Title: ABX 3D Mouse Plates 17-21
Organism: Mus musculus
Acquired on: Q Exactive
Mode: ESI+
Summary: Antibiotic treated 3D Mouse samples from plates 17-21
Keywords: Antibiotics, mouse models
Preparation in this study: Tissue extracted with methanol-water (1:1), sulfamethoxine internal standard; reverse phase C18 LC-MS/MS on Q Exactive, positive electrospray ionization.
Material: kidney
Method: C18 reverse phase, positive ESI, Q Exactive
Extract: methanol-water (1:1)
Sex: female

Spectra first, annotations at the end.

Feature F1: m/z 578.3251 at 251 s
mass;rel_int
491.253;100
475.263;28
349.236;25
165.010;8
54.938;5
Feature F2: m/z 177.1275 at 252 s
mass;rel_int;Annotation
177.127;100;precursor
159.117;50;C12H15+ loss of H2O
133.101;19;C10H13+ loss of C2H4O
131.086;24;C10H11+ loss of C2H6O
119.049;19;C8H7O+ loss of C4H10
117.070;22;C9H9+ loss of C3H8O
93.070;45;C7H9+ loss of C5H8O
91.054;24;C7H7+ loss of C5H10O
81.070;24;C6H9+ loss of C6H8O
79.054;27;C6H7+ loss of C6H10O
Feature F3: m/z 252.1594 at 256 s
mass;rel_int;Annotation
252.159;100;precursor
234.150;11;C14H20NO2+ loss of H2O
206.154;14;C13H20NO+ loss of CH2O2
142.086;6;C7H12NO2+
136.076;5;C8H10NO+
111.080;31;C7H11O+
96.081;5;C6H10N+
95.086;2;C7H11+
55.055;4;C4H7+
55.018;11;C3H3O+
Feature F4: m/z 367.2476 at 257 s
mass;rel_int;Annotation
367.248;55;precursor
275.201;100;C18H27O2+ loss of C3H8O3
129.055;100;C6H9O3+
121.065;26;C8H9O+
95.086;63;C7H11+
93.070;58;C7H9+
81.070;65;C6H9+
79.055;27;C6H7+
69.070;44;C5H9+
67.055;26;C5H7+
Feature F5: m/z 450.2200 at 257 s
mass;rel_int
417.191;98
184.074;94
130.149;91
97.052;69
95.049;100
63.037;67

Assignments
F1 (578.3251): Not annotated.
F2 (177.1275): Composition C12H17O+; not identified further.
F3 (252.1594): Ion C14H22NO3+, likely [M+H]+ of C14H21NO3; structure open.
F4 (367.2476): Composition C21H35O5+; not identified further.
F5 (450.2200): Unknown.
